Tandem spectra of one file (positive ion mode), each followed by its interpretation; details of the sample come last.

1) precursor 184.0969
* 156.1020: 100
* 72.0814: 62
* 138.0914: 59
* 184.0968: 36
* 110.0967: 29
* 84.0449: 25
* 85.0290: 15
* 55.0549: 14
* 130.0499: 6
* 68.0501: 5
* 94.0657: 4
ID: Ion formula C9H14NO3+; adduct and structure open. May be an in-source fragment. Estimated probability 1.00. Retention time: 1.3 min.
Annotated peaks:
184.0968: C9H14NO3+ (precursor)
156.1020: C8H14NO2+ (CO lost)
138.0914: C8H12NO+ (CH2O2 lost)
130.0499: C5H8NO3+ (C4H6 lost)
110.0967: C7H12N+ (C2H2O3 lost)
94.0657: C6H8N+ (C3H6O3 lost)
85.0290: C4H5O2+ (C5H9NO lost)
84.0449: C4H6NO+
72.0814: C4H10N+
68.0501: C4H6N+
55.0549: C4H7+

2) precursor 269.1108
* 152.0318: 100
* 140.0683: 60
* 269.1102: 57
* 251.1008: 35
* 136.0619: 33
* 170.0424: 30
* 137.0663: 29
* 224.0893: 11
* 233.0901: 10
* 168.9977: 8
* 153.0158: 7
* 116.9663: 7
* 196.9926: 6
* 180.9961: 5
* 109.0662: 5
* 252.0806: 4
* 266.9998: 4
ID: C10H18N2NaO5+; most likely C10H18N2O5 as [M+Na]+. No structure assigned. Estimated probability 0.96. Retention time: 1.4 min.
Ranked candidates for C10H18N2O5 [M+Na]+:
gamma-glutamylvaline, CC(C)C(NC(=O)CCC(N)C(=O)O)C(=O)O (0.09)
CC(C)C(N)C(=O)OC(=O)CCC(N)C(=O)O (0.07)
something else (0.84)
Annotated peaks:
269.1102: C10H18N2NaO5+ (precursor)
251.1008: C10H16N2NaO4+ (H2O lost)
224.0893: C9H15NNaO4+ (CH3NO lost)
170.0424: C5H9NNaO4+ (C5H9NO lost)
153.0158: C5H6NaO4+
152.0318: C5H7NNaO3+
140.0683: C5H11NNaO2+

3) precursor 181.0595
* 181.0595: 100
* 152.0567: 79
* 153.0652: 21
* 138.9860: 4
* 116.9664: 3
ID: Unknown. Retention time: 1.4 min.

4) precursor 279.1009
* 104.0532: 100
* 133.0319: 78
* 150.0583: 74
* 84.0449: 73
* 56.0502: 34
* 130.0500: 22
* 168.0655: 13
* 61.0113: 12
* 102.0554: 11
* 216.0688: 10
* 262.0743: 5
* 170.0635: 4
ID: Level 2: gamma-Glutamylmethionine | C10H18N2O5S | [M+H]+ | CSCCC(N=C(O)CCC(N)C(=O)O)C(=O)O. Retention time: 1.4 min.
Annotated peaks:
262.0743: C10H16NO5S+ (NH3 lost)
216.0688: C9H14NO3S+ (CH5NO2 lost)
170.0635: C8H12NOS+
168.0655: C8H10NO3+
150.0583: C5H12NO2S+
133.0319: C5H9O2S+ (*C(CCSC)C(=O)O)
130.0500: C5H8NO3+
104.0532: C4H10NS+
102.0554: C4H8NO2+ (*CCC(N)C(=O)O)
84.0449: C4H6NO+
61.0113: C2H5S+
56.0502: C3H6N+

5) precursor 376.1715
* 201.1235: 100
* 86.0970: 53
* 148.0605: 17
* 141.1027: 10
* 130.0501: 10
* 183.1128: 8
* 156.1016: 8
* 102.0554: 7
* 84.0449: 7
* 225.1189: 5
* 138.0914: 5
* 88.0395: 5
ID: C15H26N3O8+; most likely C15H25N3O8 as [M+H]+. No structure assigned. Estimated probability 0.96. Retention time: 1.4 min.
Ranked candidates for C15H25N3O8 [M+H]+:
Asp-Ile-Glu, CCC(C)C(NC(=O)C(N)CC(=O)O)C(=O)NC(CCC(=O)O)C(=O)O (0.07)
Asp-Leu-Glu, CC(C)CC(NC(=O)C(N)CC(=O)O)C(=O)NC(CCC(=O)O)C(=O)O (0.05)
something else (0.88)
Annotated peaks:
201.1235: C9H17N2O3+
183.1128: C9H15N2O2+
156.1016: C8H14NO2+
148.0605: C5H10NO4+
141.1027: C7H13N2O+
138.0914: C8H12NO+
130.0501: C5H8NO3+
102.0554: C4H8NO2+
88.0395: C3H6NO2+
86.0970: C5H12N+
84.0449: C4H6NO+

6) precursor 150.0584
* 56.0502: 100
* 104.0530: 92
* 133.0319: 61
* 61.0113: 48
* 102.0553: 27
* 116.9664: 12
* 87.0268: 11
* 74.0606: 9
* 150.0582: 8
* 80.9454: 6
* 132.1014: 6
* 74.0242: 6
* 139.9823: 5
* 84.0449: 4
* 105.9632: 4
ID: [M+H]+ of Methionine (C5H11NO2S); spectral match. CSCCC(N)C(=O)O Co-elutes with scan 4, which gives this ion as a fragment: possibly formed in the source. Retention time: 1.4 min.
Annotated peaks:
150.0582: C5H12NO2S+ (precursor)
133.0319: C5H9O2S+ (NH3 lost)
104.0530: C4H10NS+ (CH2O2 lost)
102.0553: C4H8NO2+ (CH4S lost)
87.0268: C4H7S+ (CH5NO2 lost)
84.0449: C4H6NO+ (CH6OS lost)
74.0606: C3H8NO+ (C2H4OS lost)
74.0242: C2H4NO2+ (C3H8S lost)
61.0113: C2H5S+ (C3H7NO2 lost)
56.0502: C3H6N+ (C2H6O2S lost)

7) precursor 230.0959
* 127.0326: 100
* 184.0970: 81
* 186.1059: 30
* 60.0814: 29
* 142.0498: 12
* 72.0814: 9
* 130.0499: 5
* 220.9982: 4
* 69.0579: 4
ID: Ion formula C9H16N3O2S+; adduct and structure open. Likely class: Carboxylic acids and derivatives. Estimated probability 0.93. Retention time: 1.5 min.
Annotated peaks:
186.1059: C8H16N3S+ (CO2 lost)
127.0326: C5H7N2S+
72.0814: C4H10N+
60.0814: C3H10N+

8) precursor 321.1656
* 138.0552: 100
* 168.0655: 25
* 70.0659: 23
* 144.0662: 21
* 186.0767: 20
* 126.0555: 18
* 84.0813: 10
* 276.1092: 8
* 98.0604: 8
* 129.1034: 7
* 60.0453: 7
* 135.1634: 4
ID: Ion formula C13H25N2O7+; adduct and structure open. Estimated probability 1.00. Retention time: 1.5 min.
Annotated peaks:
276.1092: C11H18NO7+ (C2H7N lost)
186.0767: C8H12NO4+
168.0655: C8H10NO3+
144.0662: C6H10NO3+
138.0552: C7H8NO2+
129.1034: C6H13N2O+
126.0555: C6H8NO2+
98.0604: C5H8NO+
84.0813: C5H10N+
70.0659: C4H8N+
60.0453: C2H6NO+

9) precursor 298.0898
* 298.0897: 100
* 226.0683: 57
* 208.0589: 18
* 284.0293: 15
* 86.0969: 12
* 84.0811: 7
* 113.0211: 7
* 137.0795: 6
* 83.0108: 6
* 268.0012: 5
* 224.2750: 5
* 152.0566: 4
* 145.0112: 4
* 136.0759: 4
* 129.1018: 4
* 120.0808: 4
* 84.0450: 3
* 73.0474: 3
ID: C11H17NNaO7+; most likely C11H17NO7 as [M+Na]+. No structure assigned. Estimated probability 0.91. Retention time: 1.5 min.
Ranked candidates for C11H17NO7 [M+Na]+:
CC(O)=NC1C2OCC(O2)C(O)C1OC(C)C(=O)O (0.48)
CC(=O)NC1C2COC(O2)C(O)C1OC(C)C(=O)O (0.05)
something else (0.47)
Annotated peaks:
298.0897: C11H17NNaO7+ (precursor)
226.0683: C8H13NNaO5+ (C3H4O2 lost)
208.0589: C8H11NNaO4+ (C3H6O3 lost)
152.0566: C4H10NO5+
145.0112: C3H6NaO5+
136.0759: C8H10NO+
120.0808: C8H10N+
113.0211: C3H6NaO3+
86.0969: C5H12N+
84.0811: C5H10N+
84.0450: C4H6NO+
83.0108: C2H4NaO2+

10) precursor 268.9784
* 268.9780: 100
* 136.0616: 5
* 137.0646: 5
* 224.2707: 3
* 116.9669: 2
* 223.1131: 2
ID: Not annotated. Retention time: 1.5 min.

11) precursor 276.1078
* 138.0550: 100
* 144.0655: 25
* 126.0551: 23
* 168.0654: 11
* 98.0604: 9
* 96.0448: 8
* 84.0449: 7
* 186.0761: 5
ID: Ion formula C11H18NO7+; adduct and structure open. Estimated probability 1.00. Retention time: 1.5 min.
Annotated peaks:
186.0761: C8H12NO4+ (C3H6O3 lost)
168.0654: C8H10NO3+
144.0655: C6H10NO3+
138.0550: C7H8NO2+
126.0551: C6H8NO2+
98.0604: C5H8NO+
96.0448: C5H6NO+
84.0449: C4H6NO+

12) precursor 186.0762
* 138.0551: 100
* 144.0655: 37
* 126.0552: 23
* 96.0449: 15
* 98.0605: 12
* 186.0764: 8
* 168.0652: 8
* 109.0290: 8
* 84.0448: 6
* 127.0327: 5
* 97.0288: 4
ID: Ion formula C8H12NO4+; adduct and structure open. Estimated probability 1.00. Retention time: 1.6 min.
Annotated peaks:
186.0764: C8H12NO4+ (precursor)
168.0652: C8H10NO3+ (H2O lost)
144.0655: C6H10NO3+ (C2H2O lost)
138.0551: C7H8NO2+ (CH4O2 lost)
126.0552: C6H8NO2+ (C2H4O2 lost)
109.0290: C6H5O2+ (C2H7NO2 lost)
98.0605: C5H8NO+ (C3H4O3 lost)
97.0288: C5H5O2+ (C3H7NO2 lost)
96.0449: C5H6NO+ (C3H6O3 lost)
84.0448: C4H6NO+

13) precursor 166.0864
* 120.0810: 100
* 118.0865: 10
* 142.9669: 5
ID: Ion formula C9H12NO2+; adduct and structure open. Estimated probability 1.00. Retention time: 1.6 min.
Annotated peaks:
120.0810: C8H10N+ (CH2O2 lost)

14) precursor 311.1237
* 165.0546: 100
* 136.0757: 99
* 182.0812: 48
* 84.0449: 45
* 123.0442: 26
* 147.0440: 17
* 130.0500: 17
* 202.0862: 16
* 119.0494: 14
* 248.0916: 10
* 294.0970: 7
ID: Neutral formula C14H18N2O6 ([M+H]+); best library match Glutamyltyrosine, SMILES O=C(O)C(N)CCC(=O)NC(Cc1ccc(O)cc1)C(=O)O. Retention time: 1.6 min.
Annotated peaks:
248.0916: C13H14NO4+ (CH5NO2 lost)
202.0862: C12H12NO2+
182.0812: C9H12NO3+ (*NC(Cc1ccc(O)cc1)C(=O)O)
165.0546: C9H9O3+ (*C(Cc1ccc(O)cc1)C(=O)O)
147.0440: C9H7O2+
136.0757: C8H10NO+ tyrosine immonium
130.0500: C5H8NO3+ (*C(=O)CCC(N)C(=O)O)
123.0442: C7H7O2+
119.0494: C8H7O+
84.0449: C4H6NO+

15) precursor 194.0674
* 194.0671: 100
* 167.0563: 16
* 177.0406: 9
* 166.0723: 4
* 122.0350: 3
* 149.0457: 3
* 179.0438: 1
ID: C7H8N5O2+; most likely C7H7N5O2 as [M+H]+. No structure assigned. Estimated probability 1.00. Retention time: 1.6 min.
Ranked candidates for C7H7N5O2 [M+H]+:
6-(hydroxymethyl)-2-imino-1H-pteridin-4-ol, N=c1nc(O)c2nc(CO)cnc2[nH]1 (0.43)
2-amino-3-methyl-5H-pteridine-4,6-dione, Cn1c(N)nc2ncc(=O)[nH]c2c1=O (0.08)
2-amino-7-methyl-3,5-dihydropteridine-4,6-dione, Cc1nc2[nH]c(=N)nc(O)c2[nH]c1=O (0.05)
2-amino-3-methyl-8H-pteridine-4,7-dione, Cn1c(N)nc2[nH]c(=O)cnc2c1=O (0.03)
something else (0.41)
Annotated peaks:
194.0671: C7H8N5O2+ (precursor)
177.0406: C7H5N4O2+ (NH3 lost)
167.0563: C6H7N4O2+ (HCN lost)
166.0723: C6H8N5O+ (CO lost)
149.0457: C6H5N4O+ (CH3NO lost)
122.0350: C5H4N3O+ (C2H4N2O lost)

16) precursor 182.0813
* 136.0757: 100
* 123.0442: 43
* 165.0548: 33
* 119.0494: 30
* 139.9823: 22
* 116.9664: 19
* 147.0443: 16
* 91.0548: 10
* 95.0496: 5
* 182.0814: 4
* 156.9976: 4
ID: Tyrosine, C9H11NO3, [M+H]+, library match (level 2). SMILES c1cc(O)ccc1CC(N)C(=O)O May be an in-source fragment of scan 14. Retention time: 1.6 min.
Annotated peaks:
182.0814: C9H12NO3+ (precursor)
165.0548: C9H9O3+ (NH3 lost)
147.0443: C9H7O2+ (H2O + NH3 lost)
136.0757: C8H10NO+ (CH2O2 lost)
123.0442: C7H7O2+ (C2H5NO lost)
119.0494: C8H7O+ (CH5NO2 lost)
95.0496: C6H7O+ (C3H5NO2 lost)
91.0548: C7H7+ (C2H5NO3 lost)

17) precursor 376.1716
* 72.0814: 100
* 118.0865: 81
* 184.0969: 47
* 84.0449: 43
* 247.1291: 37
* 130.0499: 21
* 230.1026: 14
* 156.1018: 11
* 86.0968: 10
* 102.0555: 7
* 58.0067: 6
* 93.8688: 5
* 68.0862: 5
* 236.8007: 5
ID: C15H26N3O8+; most likely C15H25N3O8 as [M+H]+. No structure assigned. Estimated probability 0.99. Retention time: 1.8 min.
Ranked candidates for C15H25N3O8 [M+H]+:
CC(C)C(NC(=O)CCC(NC(=O)CCC(N)C(=O)O)C(=O)O)C(=O)O (in silico) (0.19)
something else (0.81)
Annotated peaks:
247.1291: C10H19N2O5+
230.1026: C10H16NO5+
184.0969: C9H14NO3+
156.1018: C8H14NO2+
130.0499: C5H8NO3+
118.0865: C5H12NO2+
102.0555: C4H8NO2+
86.0968: C5H12N+
84.0449: C4H6NO+
72.0814: C4H10N+

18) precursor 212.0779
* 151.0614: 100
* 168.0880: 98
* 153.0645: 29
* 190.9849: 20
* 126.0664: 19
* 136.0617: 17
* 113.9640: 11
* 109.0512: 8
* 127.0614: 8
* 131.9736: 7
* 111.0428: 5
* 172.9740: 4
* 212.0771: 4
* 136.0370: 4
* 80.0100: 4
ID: C7H10N5O3+; most likely C7H9N5O3 as [M+H]+. No structure assigned. Estimated probability 0.93. Retention time: 1.8 min.
Annotated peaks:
212.0771: C7H10N5O3+ (precursor)
168.0880: C6H10N5O+ (CO2 lost)
151.0614: C6H7N4O+ (CH3NO2 lost)
136.0617: C5H6N5+ (C2H4O3 lost)
127.0614: C4H7N4O+ (C3H3NO2 lost)
126.0664: C5H8N3O+ (C2H2N2O2 lost)
109.0512: C4H5N4+

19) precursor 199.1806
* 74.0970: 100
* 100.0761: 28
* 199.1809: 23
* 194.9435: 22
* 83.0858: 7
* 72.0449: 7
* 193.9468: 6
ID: C11H23N2O+; most likely C11H22N2O as [M+H]+. No structure assigned. Estimated probability 0.94. Retention time: 1.8 min.
Ranked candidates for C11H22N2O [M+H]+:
3-cyclohexyl-1,1-diethylurea, CCN(CC)C(=O)NC1CCCCC1 (0.20)
something else (0.80)
Annotated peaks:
199.1809: C11H23N2O+ (precursor)
100.0761: C5H10NO+ (C6H13N lost)
83.0858: C6H11+
74.0970: C4H12N+
72.0449: C3H6NO+

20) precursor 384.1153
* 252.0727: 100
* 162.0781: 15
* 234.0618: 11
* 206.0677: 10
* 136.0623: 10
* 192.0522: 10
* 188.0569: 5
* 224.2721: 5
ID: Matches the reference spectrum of S-N6-succinyladenosine. Formula C14H17N5O8, ion [M+H]+, structure O=C(O)CC(Nc1ncnc2c1ncn2C1OC(CO)C(O)C1O)C(=O)O. Retention time: 1.8 min.
Annotated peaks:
234.0618: C8H12NO7+
206.0677: C8H8N5O2+
192.0522: C7H6N5O2+
162.0781: C7H8N5+
136.0623: C5H6N5+ protonated adenine

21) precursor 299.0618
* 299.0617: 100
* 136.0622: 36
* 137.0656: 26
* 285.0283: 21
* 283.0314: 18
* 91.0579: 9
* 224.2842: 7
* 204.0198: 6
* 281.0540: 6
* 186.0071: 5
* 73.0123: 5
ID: No confident match or formula. Retention time: 2.0 min.

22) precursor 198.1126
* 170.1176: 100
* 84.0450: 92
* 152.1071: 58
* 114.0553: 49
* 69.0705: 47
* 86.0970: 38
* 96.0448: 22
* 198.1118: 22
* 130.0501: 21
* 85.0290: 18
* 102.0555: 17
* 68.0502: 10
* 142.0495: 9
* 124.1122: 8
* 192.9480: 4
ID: Ion formula C10H16NO3+; adduct and structure open. Estimated probability 1.00. Retention time: 2.1 min.
Annotated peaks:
198.1118: C10H16NO3+ (precursor)
170.1176: C9H16NO2+ (CO lost)
152.1071: C9H14NO+ (CH2O2 lost)
142.0495: C6H8NO3+ (C4H8 lost)
130.0501: C5H8NO3+ (C5H8 lost)
124.1122: C8H14N+ (C2H2O3 lost)
114.0553: C5H8NO2+ (C5H8O lost)
102.0555: C4H8NO2+ (C6H8O lost)
96.0448: C5H6NO+
86.0970: C5H12N+
85.0290: C4H5O2+
84.0450: C4H6NO+
69.0705: C5H9+
68.0502: C4H6N+

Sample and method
Source: Trichormus variabilis ATCC 29413
Instrument: Q Exactive HF
Method: C18 reverse phase, positive ESI, Q Exactive HF
Title: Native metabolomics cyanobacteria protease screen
